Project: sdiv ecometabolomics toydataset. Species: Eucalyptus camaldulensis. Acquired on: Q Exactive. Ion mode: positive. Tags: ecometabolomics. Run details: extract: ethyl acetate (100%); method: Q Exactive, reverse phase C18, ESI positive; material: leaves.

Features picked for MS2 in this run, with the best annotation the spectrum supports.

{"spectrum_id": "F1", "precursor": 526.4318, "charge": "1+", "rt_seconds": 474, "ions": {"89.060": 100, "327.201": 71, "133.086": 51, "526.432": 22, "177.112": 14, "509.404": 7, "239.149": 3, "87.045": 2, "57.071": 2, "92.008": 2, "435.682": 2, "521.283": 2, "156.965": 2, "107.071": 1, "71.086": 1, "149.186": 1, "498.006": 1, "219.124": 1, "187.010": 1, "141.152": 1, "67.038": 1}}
C27H60NO8+; most likely C27H56O8 as [M+NH4]+. No structure assigned. Likely class: Organooxygen compounds. Estimated probability 0.98.
Structure candidates for C27H56O8 [M+NH4]+, most likely first: 19% CCCCCCCCCCCCCOCCOCCOCCOCCOCCOCCOCCO; 10% CCCCCCCCCCCC(C)OCCOCCOCCOCCOCCOCCOCCO (in silico); 71% something else
Annotated peaks: 327.201 C14H31O8+; 509.404 C27H57O8+ loss of NH3; 526.432 C27H60NO8+ precursor

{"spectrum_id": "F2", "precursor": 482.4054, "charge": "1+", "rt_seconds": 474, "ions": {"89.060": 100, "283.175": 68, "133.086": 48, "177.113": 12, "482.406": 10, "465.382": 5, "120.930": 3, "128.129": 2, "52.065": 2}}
C25H56NO7+; most likely C25H52O7 as [M+NH4]+. No structure assigned. Likely class: Organooxygen compounds. Estimated probability 0.93.
Structure candidates for C25H52O7 [M+NH4]+, most likely first: 28% CCCCCCCCCCCCCOCCOCCOCCOCCOCCOCCO; 6% CCCCCCCCCCCC(C)OCCOCCOCCOCCOCCOCCO (in silico); 66% something else
Annotated peaks: 283.175 C12H27O7+; 465.382 C25H53O7+ loss of NH3; 482.406 C25H56NO7+ precursor

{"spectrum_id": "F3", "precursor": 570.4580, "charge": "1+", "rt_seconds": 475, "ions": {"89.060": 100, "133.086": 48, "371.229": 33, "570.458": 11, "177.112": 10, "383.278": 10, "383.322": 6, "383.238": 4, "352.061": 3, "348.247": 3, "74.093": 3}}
C29H64NO9+; most likely C29H60O9 as [M+NH4]+. No structure assigned. Likely class: Organooxygen compounds. Estimated probability 0.94.
Structure candidates for C29H60O9 [M+NH4]+, most likely first: 26% CCCCCCCCCCCC(C)OCCOCCOCCOCCOCCOCCOCCOCCO; 14% CCCCCCCCCCCCCOCCOCCOCCOCCOCCOCCOCCOCCO; 4% CCCCCCCCCCC(CC)OCCOCCOCCOCCOCCOCCOCCOCCO (in silico); 3% CCCCCCC(CCCCCC)OCCOCCOCCOCCOCCOCCOCCOCCO (in silico); 53% something else
Annotated peaks: 89.060 C4H9O2+; 133.086 C6H13O3+; 177.112 C8H17O4+; 371.229 C16H35O9+; 570.458 C29H64NO9+ precursor

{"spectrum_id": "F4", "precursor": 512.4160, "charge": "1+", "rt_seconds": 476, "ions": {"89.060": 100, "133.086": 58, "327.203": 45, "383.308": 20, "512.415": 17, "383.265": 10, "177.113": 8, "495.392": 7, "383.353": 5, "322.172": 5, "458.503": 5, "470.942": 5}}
C26H58NO8+; most likely C26H54O8 as [M+NH4]+. No structure assigned. Likely class: Organooxygen compounds. Estimated probability 0.94.
Structure candidates for C26H54O8 [M+NH4]+, most likely first: 30% Dodecylheptaglycol, CCCCCCCCCCCCOCCOCCOCCOCCOCCOCCOCCO; 5% CCCCCCCCCCC(C)OCCOCCOCCOCCOCCOCCOCCO (in silico); 65% something else
Annotated peaks: 89.060 C4H9O2+; 133.086 C6H13O3+; 177.113 C8H17O4+; 327.203 C14H31O8+; 383.265 C18H39O8+; 383.353 C24H47O3+; 495.392 C26H55O8+ loss of NH3; 512.415 C26H58NO8+ precursor

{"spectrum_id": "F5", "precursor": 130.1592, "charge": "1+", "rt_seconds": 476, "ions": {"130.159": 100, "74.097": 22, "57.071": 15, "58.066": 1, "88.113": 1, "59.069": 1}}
The ion is C8H20N+. Likely class: Organonitrogen compounds. Estimated probability 1.00.
Annotated peaks: 57.071 C4H9+ loss of C4H11N; 74.097 C4H12N+ loss of C4H8; 130.159 C8H20N+ precursor

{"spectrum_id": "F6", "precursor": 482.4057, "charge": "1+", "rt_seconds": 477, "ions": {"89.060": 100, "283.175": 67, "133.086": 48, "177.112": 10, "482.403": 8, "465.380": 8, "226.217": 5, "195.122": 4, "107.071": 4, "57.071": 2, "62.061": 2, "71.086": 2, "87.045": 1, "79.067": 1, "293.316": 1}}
C25H56NO7+; most likely C25H52O7 as [M+NH4]+. No structure assigned. Likely class: Organooxygen compounds. Estimated probability 0.92.
Structure candidates for C25H52O7 [M+NH4]+, most likely first: 28% CCCCCCCCCCCCCOCCOCCOCCOCCOCCOCCO; 6% CCCCCCCCCCCC(C)OCCOCCOCCOCCOCCOCCO (in silico); 66% something else
Annotated peaks: 107.071 C4H11O3+; 195.122 C8H19O5+; 226.217 C14H28NO+; 283.175 C12H27O7+; 465.380 C25H53O7+ loss of NH3; 482.403 C25H56NO7+ precursor

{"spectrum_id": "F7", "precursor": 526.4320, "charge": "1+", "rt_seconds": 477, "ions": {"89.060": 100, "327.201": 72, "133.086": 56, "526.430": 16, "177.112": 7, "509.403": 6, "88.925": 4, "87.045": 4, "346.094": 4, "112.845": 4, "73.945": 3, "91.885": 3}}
C27H60NO8+; most likely C27H56O8 as [M+NH4]+. No structure assigned. Likely class: Organooxygen compounds. Estimated probability 0.97.
Structure candidates for C27H56O8 [M+NH4]+, most likely first: 19% CCCCCCCCCCCCCOCCOCCOCCOCCOCCOCCOCCO; 10% CCCCCCCCCCCC(C)OCCOCCOCCOCCOCCOCCOCCO (in silico); 71% something else
Annotated peaks: 327.201 C14H31O8+; 526.430 C27H60NO8+ precursor

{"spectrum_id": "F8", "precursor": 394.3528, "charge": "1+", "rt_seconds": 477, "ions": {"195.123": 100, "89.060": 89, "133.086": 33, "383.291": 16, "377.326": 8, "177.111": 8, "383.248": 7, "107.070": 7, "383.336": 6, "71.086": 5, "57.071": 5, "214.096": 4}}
C21H48NO5+; most likely C21H44O5 as [M+NH4]+. No structure assigned. Likely class: Organooxygen compounds. Estimated probability 0.96.
Structure candidates for C21H44O5 [M+NH4]+, most likely first: 13% 2-[2-[2-(2-tridecoxyethoxy)ethoxy]ethoxy]ethanol, CCCCCCCCCCCCCOCCOCCOCCOCCO; 6% 2-[2-[2-(2-tridecan-7-yloxyethoxy)ethoxy]ethoxy]ethanol, CCCCCCC(CCCCCC)OCCOCCOCCOCCO; 4% CCCCCCCCCCCC(C)OCCOCCOCCOCCO (in silico); 77% something else
Annotated peaks: 57.071 C4H9+; 71.086 C5H11+; 107.070 C4H11O3+; 195.123 C8H19O5+; 377.326 C21H45O5+ loss of NH3
